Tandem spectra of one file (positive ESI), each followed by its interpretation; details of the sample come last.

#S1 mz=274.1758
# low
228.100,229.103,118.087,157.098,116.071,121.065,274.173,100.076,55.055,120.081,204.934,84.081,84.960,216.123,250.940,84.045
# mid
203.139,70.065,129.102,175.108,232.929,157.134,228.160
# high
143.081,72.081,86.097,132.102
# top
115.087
Ion C12H24N3O4+, likely [M+H]+ of C12H23N3O4; structure open. Estimated probability 0.97. RT 1.0 min.
Peak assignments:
  55.055: C4H7+
  70.065: C4H8N+
  72.081: C4H10N+
  86.097: C5H12N+ (C7H12N2O4 lost)
  100.076: C5H10NO+ (C7H14N2O3 lost)
  115.087: C5H11N2O+ (C7H13NO3 lost)
  116.071: C5H10NO2+ (C7H14N2O2 lost)
  118.087: C5H12NO2+ (C7H12N2O2 lost)
  121.065: C8H9O+ (C4H15N3O3 lost)
  129.102: C6H13N2O+ (C6H11NO3 lost)
  132.102: C6H14NO2+ (C6H10N2O2 lost)
  143.081: C6H11N2O2+ (C6H13NO2 lost)
  157.098: C7H13N2O2+ (C5H11NO2 lost)
  157.134: C8H17N2O+ (C4H7NO3 lost)
  175.108: C7H15N2O3+ (C5H9NO lost)
  203.139: C9H19N2O3+ (C3H5NO lost)
  274.173: C12H24N3O4+ precursor

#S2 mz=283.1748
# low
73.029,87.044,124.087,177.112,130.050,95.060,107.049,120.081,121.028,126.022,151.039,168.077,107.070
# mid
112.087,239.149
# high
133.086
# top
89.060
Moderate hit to Hexaethylene glycol, OCCOCCOCCOCCOCCOCCO; C12H26O7 as [M+H]+. The formula is firmer than the structure. RT 1.0 min.
Peak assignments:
  87.044: C4H7O2+ (C8H20O5 lost)
  89.060: C4H9O2+ (C8H18O5 lost)
  133.086: C6H13O3+ (C6H14O4 lost)
  177.112: C8H17O4+ (C4H10O3 lost)
  239.149: C10H23O6+ (C2H4O lost)

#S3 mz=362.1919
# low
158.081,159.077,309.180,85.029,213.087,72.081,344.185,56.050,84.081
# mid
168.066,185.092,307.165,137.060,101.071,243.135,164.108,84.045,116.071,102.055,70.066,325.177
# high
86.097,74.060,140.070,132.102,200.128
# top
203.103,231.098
Ion C15H28N3O7+, likely [M+H]+ of C15H27N3O7; structure open. Estimated probability 0.96. RT 1.0 min.
Peak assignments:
  56.050: C3H6N+
  70.066: C4H8N+
  72.081: C4H10N+
  74.060: C3H8NO+
  84.045: C4H6NO+
  84.081: C5H10N+
  85.029: C4H5O2+
  86.097: C5H12N+
  101.071: C4H9N2O+
  102.055: C4H8NO2+
  116.071: C5H10NO2+
  132.102: C6H14NO2+
  137.060: C8H9O2+
  140.070: C7H10NO2+
  158.081: C7H12NO3+
  159.077: C6H11N2O3+
  164.108: C10H14NO+ (C5H14N2O6 lost)
  168.066: C8H10NO3+ (C7H18N2O4 lost)
  185.092: C8H13N2O3+ (C7H15NO4 lost)
  200.128: C10H18NO3+ (C5H10N2O4 lost)
  203.103: C8H15N2O4+ (C7H13NO3 lost)
  213.087: C9H13N2O4+ (C6H15NO3 lost)
  231.098: C9H15N2O5+ (C6H13NO2 lost)
  243.135: C11H19N2O4+ (C4H9NO3 lost)

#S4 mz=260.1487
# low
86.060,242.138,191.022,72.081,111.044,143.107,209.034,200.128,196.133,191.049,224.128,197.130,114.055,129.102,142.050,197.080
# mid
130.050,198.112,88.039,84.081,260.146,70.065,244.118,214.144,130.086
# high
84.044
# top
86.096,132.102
Ion C12H22NO5+, likely [M+H]+ of C12H21NO5; structure open. Estimated probability 0.92. RT 1.1 min.
Peak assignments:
  70.065: C4H8N+ (C8H14O5 lost)
  72.081: C4H10N+ (C8H12O5 lost)
  84.044: C4H6NO+ (C8H16O4 lost)
  84.081: C5H10N+ (C7H12O5 lost)
  86.060: C4H8NO+ (C8H14O4 lost)
  86.096: C5H12N+ (C7H10O5 lost)
  88.039: C3H6NO2+ (C9H16O3 lost)
  111.044: C6H7O2+ (C6H15NO3 lost)
  130.050: C5H8NO3+ (C7H14O2 lost)
  130.086: C6H12NO2+ (C6H10O3 lost)
  132.102: C6H14NO2+ (C6H8O3 lost)
  143.107: C8H15O2+ (C4H7NO3 lost)
  196.133: C11H18NO2+ (CH2O2 + H2O lost)
  198.112: C10H16NO3+ (C2H6O2 lost)
  200.128: C10H18NO3+ (C2H4O2 lost)
  214.144: C11H20NO3+ (CH2O2 lost)
  224.128: C12H18NO3+ (2 H2O lost)
  242.138: C12H20NO4+ (H2O lost)
  244.118: C11H18NO5+ (CH4 lost)

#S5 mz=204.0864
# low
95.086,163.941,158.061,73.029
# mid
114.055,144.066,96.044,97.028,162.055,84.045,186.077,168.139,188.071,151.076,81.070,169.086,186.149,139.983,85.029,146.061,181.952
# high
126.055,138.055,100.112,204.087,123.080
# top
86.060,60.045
Composition C8H14NO5+; not identified further. Estimated probability 1.00. RT 1.2 min.
Peak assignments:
  60.045: C2H6NO+ (C6H8O4 lost)
  73.029: C3H5O2+ (C5H9NO3 lost)
  81.070: C6H9+ (C2H5NO5 lost)
  84.045: C4H6NO+ (C4H8O4 lost)
  85.029: C4H5O2+ (C4H9NO3 lost)
  86.060: C4H8NO+ (C4H6O4 lost)
  95.086: C7H11+ (CH3NO5 lost)
  96.044: C5H6NO+ (C3H8O4 lost)
  97.028: C5H5O2+ (C3H9NO3 lost)
  114.055: C5H8NO2+ (C3H6O3 lost)
  126.055: C6H8NO2+ (C2H6O3 lost)
  138.055: C7H8NO2+ (CH6O3 lost)
  144.066: C6H10NO3+ (C2H4O2 lost)
  186.077: C8H12NO4+ (H2O lost)
  204.087: C8H14NO5+ precursor

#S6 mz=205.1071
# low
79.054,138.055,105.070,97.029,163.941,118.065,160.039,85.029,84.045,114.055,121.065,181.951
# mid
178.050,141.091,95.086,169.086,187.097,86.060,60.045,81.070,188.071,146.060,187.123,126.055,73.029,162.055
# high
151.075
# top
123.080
Ion C9H17O5+, likely [M+H]+ of C9H16O5; structure open. Estimated probability 0.93. RT 1.3 min.
Peak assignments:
  73.029: C3H5O2+ (C6H12O3 lost)
  79.054: C6H7+ (C3H10O5 lost)
  81.070: C6H9+ (C3H8O5 lost)
  85.029: C4H5O2+ (C5H12O3 lost)
  95.086: C7H11+ (C2H6O5 lost)
  97.029: C5H5O2+ (C4H12O3 lost)
  105.070: C8H9+ (CH8O5 lost)
  121.065: C8H9O+ (CH8O4 lost)
  123.080: C8H11O+ (CH6O4 lost)
  141.091: C8H13O2+ (CH2O2 + H2O lost)
  151.075: C9H11O2+ (3 H2O lost)
  169.086: C9H13O3+ (2 H2O lost)
  187.097: C9H15O4+ (H2O lost)
Chance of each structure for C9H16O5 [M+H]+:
  4-hydroxynonanedioic acid, O=C(O)CCCCC(O)CCC(=O)O: 0.15
  3-hydroxynonanedioic acid, O=C(O)CCCCCC(O)CC(=O)O (in silico): 0.08
  2-hydroxynonanedioic acid, O=C(O)CCCCCCC(O)C(=O)O: 0.07
  none of these: 0.70

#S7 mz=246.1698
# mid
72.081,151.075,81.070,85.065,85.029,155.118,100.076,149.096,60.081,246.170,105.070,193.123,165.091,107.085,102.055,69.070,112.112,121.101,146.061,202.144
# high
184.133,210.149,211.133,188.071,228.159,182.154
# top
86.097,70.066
Composition C12H24NO4+; not identified further. Estimated probability 0.98. RT 1.4 min.
Peak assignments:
  60.081: C3H10N+ (C9H14O4 lost)
  69.070: C5H9+ (C7H15NO4 lost)
  70.066: C4H8N+ (C8H16O4 lost)
  72.081: C4H10N+ (C8H14O4 lost)
  81.070: C6H9+ (C6H15NO4 lost)
  85.029: C4H5O2+ (C8H19NO2 lost)
  85.065: C5H9O+ (C7H15NO3 lost)
  86.097: C5H12N+ (C7H12O4 lost)
  100.076: C5H10NO+ (C7H14O3 lost)
  102.055: C4H8NO2+ (C8H16O2 lost)
  105.070: C8H9+ (C4H15NO4 lost)
  107.085: C8H11+ (C4H13NO4 lost)
  112.112: C7H14N+ (C5H10O4 lost)
  121.101: C9H13+ (C3H11NO4 lost)
  149.096: C10H13O+ (C2H11NO3 lost)
  151.075: C9H11O2+ (C3H13NO2 lost)
  165.091: C10H13O2+ (C2H11NO2 lost)
  182.154: C11H20NO+ (CH2O2 + H2O lost)
  184.133: C10H18NO2+ (C2H6O2 lost)
  193.123: C12H17O2+ (2 H2O + NH3 lost)
  202.144: C10H20NO3+ (C2H4O lost)
  210.149: C12H20NO2+ (2 H2O lost)
  211.133: C12H19O3+ (H2O + NH3 lost)
  228.159: C12H22NO3+ (H2O lost)
  246.170: C12H24NO4+ precursor

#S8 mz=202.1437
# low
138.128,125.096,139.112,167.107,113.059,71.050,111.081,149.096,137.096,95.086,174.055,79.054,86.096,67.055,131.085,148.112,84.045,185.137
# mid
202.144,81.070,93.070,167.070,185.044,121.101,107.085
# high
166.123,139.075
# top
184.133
Composition C10H20NO3+; not identified further. Estimated probability 1.00. RT 1.4 min.
Peak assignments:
  67.055: C5H7+ (C5H13NO3 lost)
  71.050: C4H7O+ (C6H13NO2 lost)
  79.054: C6H7+ (C4H13NO3 lost)
  81.070: C6H9+ (C4H11NO3 lost)
  84.045: C4H6NO+ (C6H14O2 lost)
  86.096: C5H12N+ (C5H8O3 lost)
  93.070: C7H9+ (C3H11NO3 lost)
  95.086: C7H11+ (C3H9NO3 lost)
  107.085: C8H11+ (C2H9NO3 lost)
  111.081: C7H11O+ (C3H9NO2 lost)
  113.059: C6H9O2+ (C4H11NO lost)
  121.101: C9H13+ (CH7NO3 lost)
  125.096: C8H13O+ (C2H7NO2 lost)
  131.085: C10H11+ (H9NO3 lost)
  137.096: C9H13O+ (CH7NO2 lost)
  138.128: C9H16N+ (CH2O2 + H2O lost)
  139.075: C8H11O2+ (C2H9NO lost)
  139.112: C9H15O+ (CH5NO2 lost)
  148.112: C10H14N+ (3 H2O lost)
  149.096: C10H13O+ (2 H2O + NH3 lost)
  166.123: C10H16NO+ (2 H2O lost)
  167.107: C10H15O2+ (H2O + NH3 lost)
  184.133: C10H18NO2+ (H2O lost)
  202.144: C10H20NO3+ precursor

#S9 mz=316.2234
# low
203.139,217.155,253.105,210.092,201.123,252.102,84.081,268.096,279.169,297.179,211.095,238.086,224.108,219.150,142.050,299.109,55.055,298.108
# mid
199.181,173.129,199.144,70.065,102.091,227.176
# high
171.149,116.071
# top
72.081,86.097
Ion C15H30N3O4+, likely [M+H]+ of C15H29N3O4; structure open. Estimated probability 0.96. RT 1.5 min.
Peak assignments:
  70.065: C4H8N+
  72.081: C4H10N+
  84.081: C5H10N+
  86.097: C5H12N+
  102.091: C5H12NO+
  116.071: C5H10NO2+
  171.149: C9H19N2O+ (C6H11NO3 lost)
  173.129: C8H17N2O2+ (C7H13NO2 lost)
  199.144: C10H19N2O2+ (C5H11NO2 lost)
  199.181: C11H23N2O+ (C4H7NO3 lost)
  201.123: C9H17N2O3+ (C6H13NO lost)
  203.139: C9H19N2O3+ (C6H11NO lost)
  217.155: C10H21N2O3+ (C5H9NO lost)
  227.176: C12H23N2O2+ (C3H7NO2 lost)

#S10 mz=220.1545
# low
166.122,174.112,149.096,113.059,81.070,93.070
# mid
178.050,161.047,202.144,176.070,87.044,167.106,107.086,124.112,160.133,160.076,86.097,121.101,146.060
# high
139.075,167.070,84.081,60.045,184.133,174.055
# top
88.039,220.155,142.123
Ion C10H22NO4+, likely [M+H]+ of C10H21NO4; structure open. Estimated probability 0.91. RT 1.5 min.
Peak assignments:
  60.045: C2H6NO+ (C8H16O3 lost)
  81.070: C6H9+ (C4H13NO4 lost)
  84.081: C5H10N+ (C5H12O4 lost)
  86.097: C5H12N+ (C5H10O4 lost)
  87.044: C4H7O2+ (C6H15NO2 lost)
  88.039: C3H6NO2+ (C7H16O2 lost)
  93.070: C7H9+ (C3H13NO4 lost)
  107.086: C8H11+ (C2H11NO4 lost)
  113.059: C6H9O2+ (C4H13NO2 lost)
  121.101: C9H13+ (CH9NO4 lost)
  124.112: C8H14N+ (C2H8O4 lost)
  139.075: C8H11O2+ (C2H11NO2 lost)
  142.123: C8H16NO+ (C2H6O3 lost)
  149.096: C10H13O+ (H9NO3 lost)
  160.133: C8H18NO2+ (C2H4O2 lost)
  166.122: C10H16NO+ (3 H2O lost)
  167.106: C10H15O2+ (2 H2O + NH3 lost)
  174.112: C8H16NO3+ (C2H6O lost)
  184.133: C10H18NO2+ (2 H2O lost)
  202.144: C10H20NO3+ (H2O lost)
  220.155: C10H22NO4+ precursor
Chance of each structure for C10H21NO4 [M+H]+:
  CCCCCC(O)C(O)C(N)CC(=O)O (in silico): 0.16
  none of these: 0.84

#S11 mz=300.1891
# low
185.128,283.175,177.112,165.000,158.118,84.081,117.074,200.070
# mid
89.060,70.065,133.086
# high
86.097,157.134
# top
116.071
Ion C14H26N3O4+, likely [M+H]+ of C14H25N3O4; structure open. Estimated probability 0.97. RT 1.5 min.
Peak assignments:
  70.065: C4H8N+
  86.097: C5H12N+
  116.071: C5H10NO2+ (C9H16N2O2 lost)
  157.134: C8H17N2O+ (C6H9NO3 lost)
  185.128: C9H17N2O2+ (C5H9NO2 lost)
Chance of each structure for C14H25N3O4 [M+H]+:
  Ala-Ile-Pro, CCC(C)C(NC(=O)C(C)N)C(=O)N1CCCC1C(=O)O: 0.50
  Ala-Leu-Pro, CC(C)CC(NC(=O)C(C)N)C(=O)N1CCCC1C(=O)O: 0.04
  Leu-Ala-Pro, CC(C)CC(N)C(=O)NC(C)C(=O)N1CCCC1C(=O)O: 0.03
  none of these: 0.43

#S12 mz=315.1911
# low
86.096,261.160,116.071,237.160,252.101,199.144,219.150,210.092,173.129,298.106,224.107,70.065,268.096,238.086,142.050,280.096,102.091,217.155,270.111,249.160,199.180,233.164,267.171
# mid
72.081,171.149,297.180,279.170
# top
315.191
Ion formula probably C15H27N2O5+. Estimated probability 0.57. RT 1.5 min.
Peak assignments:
  70.065: C4H8N+
  72.081: C4H10N+
  86.096: C5H12N+
  102.091: C5H12NO+
  116.071: C5H10NO2+ (C10H17NO3 lost)
  142.050: C6H8NO3+ (C9H19NO2 lost)
  171.149: C9H19N2O+ (C6H8O4 lost)
  173.129: C8H17N2O2+ (C7H10O3 lost)
  199.144: C10H19N2O2+ (C5H8O3 lost)
  199.180: C11H23N2O+ (C4H4O4 lost)
  217.155: C10H21N2O3+ (C5H6O2 lost)
  219.150: C13H19N2O+ (C2H8O4 lost)
  233.164: C14H21N2O+ (CH6O4 lost)
  237.160: C13H21N2O2+ (C2H6O3 lost)
  249.160: C14H21N2O2+ (CH6O3 lost)
  261.160: C15H21N2O2+ (3 H2O lost)
  267.171: C14H23N2O3+ (CH4O2 lost)
  279.170: C15H23N2O3+ (2 H2O lost)
  297.180: C15H25N2O4+ (H2O lost)
  315.191: C15H27N2O5+ precursor
Chance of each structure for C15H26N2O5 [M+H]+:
  CC(C)C(NC(=O)OC(C)(C)C)C(=O)N1CCCC1C(=O)O: 0.21
  none of these: 0.79

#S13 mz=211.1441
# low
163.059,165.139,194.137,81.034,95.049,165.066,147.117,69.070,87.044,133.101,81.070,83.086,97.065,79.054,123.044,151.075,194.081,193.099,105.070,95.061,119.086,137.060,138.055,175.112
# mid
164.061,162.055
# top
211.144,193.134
Composition C11H19N2O2+; not identified further. Estimated probability 0.94. RT 1.5 min.
Peak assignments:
  81.034: C5H5O+ (C6H14N2O lost)
  95.049: C6H7O+ (C5H12N2O lost)
  165.139: C10H17N2+ (CH2O2 lost)
  193.134: C11H17N2O+ (H2O lost)
  211.144: C11H19N2O2+ precursor

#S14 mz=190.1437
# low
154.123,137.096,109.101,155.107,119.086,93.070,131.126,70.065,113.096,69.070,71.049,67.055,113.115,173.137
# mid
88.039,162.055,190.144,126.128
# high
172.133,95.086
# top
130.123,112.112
Ion C9H20NO3+, likely [M+H]+ of C9H19NO3; structure open. Estimated probability 0.99. RT 1.5 min.
Peak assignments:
  88.039: C3H6NO2+ (C6H14O lost)
  93.070: C7H9+ (C2H11NO3 lost)
  95.086: C7H11+ (C2H9NO3 lost)
  109.101: C8H13+ (CH7NO3 lost)
  112.112: C7H14N+ (C2H6O3 lost)
  119.086: C9H11+ (H9NO3 lost)
  126.128: C8H16N+ (CH2O2 + H2O lost)
  130.123: C7H16NO+ (C2H4O2 lost)
  137.096: C9H13O+ (2 H2O + NH3 lost)
  154.123: C9H16NO+ (2 H2O lost)
  155.107: C9H15O2+ (H2O + NH3 lost)
  172.133: C9H18NO2+ (H2O lost)
  190.144: C9H20NO3+ precursor
Chance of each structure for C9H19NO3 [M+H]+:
  CCCCCC(O)C(N)CC(=O)O (in silico): 0.19
  CCCCC(O)CC(N)CC(=O)O (in silico): 0.03
  none of these: 0.78

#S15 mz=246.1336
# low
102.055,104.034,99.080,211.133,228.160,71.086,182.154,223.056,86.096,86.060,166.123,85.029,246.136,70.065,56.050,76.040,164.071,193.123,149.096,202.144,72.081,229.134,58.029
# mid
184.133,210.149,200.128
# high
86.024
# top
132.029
Ion C11H20NO5+, likely [M+H]+ of C11H19NO5; structure open. Estimated probability 0.94. RT 1.5 min.
Peak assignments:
  71.086: C5H11+ (C6H9NO5 lost)
  86.024: C3H4NO2+ (C8H16O3 lost)
  86.060: C4H8NO+ (C7H12O4 lost)
  86.096: C5H12N+ (C6H8O5 lost)
  99.080: C6H11O+ (C5H9NO4 lost)
  102.055: C4H8NO2+ (C7H12O3 lost)
  104.034: C3H6NO3+ (C8H14O2 lost)
  132.029: C4H6NO4+ (C7H14O lost)
  166.123: C10H16NO+ (CH4O4 lost)
  184.133: C10H18NO2+ (CH2O3 lost)
  200.128: C10H18NO3+ (CH2O2 lost)
  246.136: C11H20NO5+ precursor
Chance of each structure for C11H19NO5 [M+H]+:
  CCCCCC(=O)CC(NCC(=O)O)C(=O)O (in silico): 0.20
  none of these: 0.80

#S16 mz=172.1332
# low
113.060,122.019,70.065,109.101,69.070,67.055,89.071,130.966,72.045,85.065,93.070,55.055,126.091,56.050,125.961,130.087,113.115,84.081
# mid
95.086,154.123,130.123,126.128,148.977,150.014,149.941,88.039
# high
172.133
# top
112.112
Composition C9H18NO2+; not identified further. Estimated probability 0.97. RT 1.5 min.
Peak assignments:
  55.055: C4H7+ (C5H11NO2 lost)
  56.050: C3H6N+ (C6H12O2 lost)
  67.055: C5H7+ (C4H11NO2 lost)
  69.070: C5H9+ (C4H9NO2 lost)
  70.065: C4H8N+ (C5H10O2 lost)
  72.045: C3H6NO+ (C6H12O lost)
  85.065: C5H9O+ (C4H9NO lost)
  88.039: C3H6NO2+ (C6H12 lost)
  93.070: C7H9+ (C2H9NO2 lost)
  95.086: C7H11+ (C2H7NO2 lost)
  109.101: C8H13+ (CH5NO2 lost)
  112.112: C7H14N+ (C2H4O2 lost)
  113.060: C6H9O2+ (C3H9N lost)
  126.091: C7H12NO+ (C2H6O lost)
  126.128: C8H16N+ (CH2O2 lost)
  130.123: C7H16NO+ (C2H2O lost)
  154.123: C9H16NO+ (H2O lost)
  172.133: C9H18NO2+ precursor

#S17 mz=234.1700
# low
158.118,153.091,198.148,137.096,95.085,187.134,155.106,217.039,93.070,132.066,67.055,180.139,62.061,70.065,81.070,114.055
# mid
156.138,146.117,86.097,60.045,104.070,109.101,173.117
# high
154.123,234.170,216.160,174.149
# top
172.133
Composition C11H24NO4+; not identified further. Estimated probability 0.99. RT 1.5 min.
Peak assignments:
  60.045: C2H6NO+ (C9H18O3 lost)
  62.061: C2H8NO+ (C9H16O3 lost)
  67.055: C5H7+ (C6H17NO4 lost)
  70.065: C4H8N+ (C7H16O4 lost)
  81.070: C6H9+ (C5H15NO4 lost)
  86.097: C5H12N+ (C6H12O4 lost)
  93.070: C7H9+ (C4H15NO4 lost)
  95.085: C7H11+ (C4H13NO4 lost)
  104.070: C4H10NO2+ (C7H14O2 lost)
  109.101: C8H13+ (C3H11NO4 lost)
  114.055: C5H8NO2+ (C6H16O2 lost)
  132.066: C5H10NO3+ (C6H14O lost)
  137.096: C9H13O+ (C2H11NO3 lost)
  146.117: C7H16NO2+ (C4H8O2 lost)
  153.091: C9H13O2+ (C2H11NO2 lost)
  154.123: C9H16NO+ (C2H8O3 lost)
  155.106: C9H15O2+ (C2H9NO2 lost)
  156.138: C9H18NO+ (C2H6O3 lost)
  158.118: C8H16NO2+ (C3H8O2 lost)
  172.133: C9H18NO2+ (C2H6O2 lost)
  173.117: C9H17O3+ (C2H7NO lost)
  174.149: C9H20NO2+ (C2H4O2 lost)
  180.139: C11H18NO+ (3 H2O lost)
  198.148: C11H20NO2+ (2 H2O lost)
  216.160: C11H22NO3+ (H2O lost)
  234.170: C11H24NO4+ precursor

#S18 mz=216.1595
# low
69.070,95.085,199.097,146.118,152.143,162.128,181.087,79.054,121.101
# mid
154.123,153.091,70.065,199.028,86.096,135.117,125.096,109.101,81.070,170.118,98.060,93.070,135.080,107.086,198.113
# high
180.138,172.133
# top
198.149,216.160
Composition C11H22NO3+; not identified further. Estimated probability 0.99. RT 1.6 min.
Peak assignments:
  69.070: C5H9+ (C6H13NO3 lost)
  70.065: C4H8N+ (C7H14O3 lost)
  79.054: C6H7+ (C5H15NO3 lost)
  81.070: C6H9+ (C5H13NO3 lost)
  86.096: C5H12N+ (C6H10O3 lost)
  93.070: C7H9+ (C4H13NO3 lost)
  95.085: C7H11+ (C4H11NO3 lost)
  98.060: C5H8NO+ (C6H14O2 lost)
  107.086: C8H11+ (C3H11NO3 lost)
  109.101: C8H13+ (C3H9NO3 lost)
  121.101: C9H13+ (C2H9NO3 lost)
  125.096: C8H13O+ (C3H9NO2 lost)
  135.080: C9H11O+ (C2H11NO2 lost)
  135.117: C10H15+ (CH7NO3 lost)
  146.118: C7H16NO2+ (C4H6O lost)
  152.143: C10H18N+ (CH2O2 + H2O lost)
  153.091: C9H13O2+ (C2H9NO lost)
  154.123: C9H16NO+ (C2H6O2 lost)
  162.128: C11H16N+ (3 H2O lost)
  170.118: C9H16NO2+ (C2H6O lost)
  172.133: C9H18NO2+ (C2H4O lost)
  180.138: C11H18NO+ (2 H2O lost)
  198.149: C11H20NO2+ (H2O lost)
  216.160: C11H22NO3+ precursor

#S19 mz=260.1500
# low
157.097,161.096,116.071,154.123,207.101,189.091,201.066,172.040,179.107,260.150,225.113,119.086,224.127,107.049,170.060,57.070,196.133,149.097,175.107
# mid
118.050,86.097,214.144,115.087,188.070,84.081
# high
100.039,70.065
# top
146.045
Ion C12H22NO5+, likely [M+H]+ of C12H21NO5; structure open. Likely class: Carboxylic acids and derivatives. Estimated probability 0.92. RT 1.6 min.
Peak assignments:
  57.070: C4H9+
  70.065: C4H8N+ (C8H14O5 lost)
  84.081: C5H10N+ (C7H12O5 lost)
  86.097: C5H12N+ (C7H10O5 lost)
  100.039: C4H6NO2+ (C8H16O3 lost)
  107.049: C7H7O+ (C5H15NO4 lost)
  116.071: C5H10NO2+ (C7H12O3 lost)
  118.050: C4H8NO3+ (C8H14O2 lost)
  119.086: C9H11+ (C3H11NO5 lost)
  146.045: C5H8NO4+ (C7H14O lost)
  149.097: C10H13O+ (C2H9NO4 lost)
  154.123: C9H16NO+ (C3H6O4 lost)
  161.096: C11H13O+ (CH9NO4 lost)
  179.107: C11H15O2+ (CH7NO3 lost)
  189.091: C12H13O2+ (H9NO3 lost)
  196.133: C11H18NO2+ (CH2O2 + H2O lost)
  207.101: C12H15O3+ (2 H2O + NH3 lost)
  214.144: C11H20NO3+ (CH2O2 lost)
  224.127: C12H18NO3+ (2 H2O lost)
  225.113: C12H17O4+ (H2O + NH3 lost)
  260.150: C12H22NO5+ precursor

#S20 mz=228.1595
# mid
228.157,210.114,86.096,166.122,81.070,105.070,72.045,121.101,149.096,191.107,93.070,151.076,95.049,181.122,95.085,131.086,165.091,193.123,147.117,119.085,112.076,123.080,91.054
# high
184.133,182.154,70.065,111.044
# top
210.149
Composition C12H22NO3+; not identified further. Estimated probability 0.98. RT 1.6 min.
Peak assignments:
  70.065: C4H8N+ (C8H14O3 lost)
  72.045: C3H6NO+ (C9H16O2 lost)
  81.070: C6H9+ (C6H13NO3 lost)
  86.096: C5H12N+ (C7H10O3 lost)
  91.054: C7H7+ (C5H15NO3 lost)
  93.070: C7H9+ (C5H13NO3 lost)
  95.049: C6H7O+ (C6H15NO2 lost)
  95.085: C7H11+ (C5H11NO3 lost)
  105.070: C8H9+ (C4H13NO3 lost)
  111.044: C6H7O2+ (C6H15NO lost)
  112.076: C6H10NO+ (C6H12O2 lost)
  119.085: C9H11+ (C3H11NO3 lost)
  121.101: C9H13+ (C3H9NO3 lost)
  123.080: C8H11O+ (C4H11NO2 lost)
  131.086: C10H11+ (C2H11NO3 lost)
  147.117: C11H15+ (CH7NO3 lost)
  149.096: C10H13O+ (C2H9NO2 lost)
  151.076: C9H11O2+ (C3H11NO lost)
  165.091: C10H13O2+ (C2H9NO lost)
  166.122: C10H16NO+ (C2H6O2 lost)
  181.122: C11H17O2+ (CH5NO lost)
  182.154: C11H20NO+ (CH2O2 lost)
  184.133: C10H18NO2+ (C2H4O lost)
  193.123: C12H17O2+ (H2O + NH3 lost)
  210.149: C12H20NO2+ (H2O lost)
  228.157: C12H22NO3+ precursor

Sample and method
Source given for the study: environmental samples
Instrument: Q Exactive
Preparation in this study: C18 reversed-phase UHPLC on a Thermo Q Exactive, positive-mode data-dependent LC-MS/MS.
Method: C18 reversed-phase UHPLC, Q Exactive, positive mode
Dataset: EMP 500 Metabolomics
Keywords: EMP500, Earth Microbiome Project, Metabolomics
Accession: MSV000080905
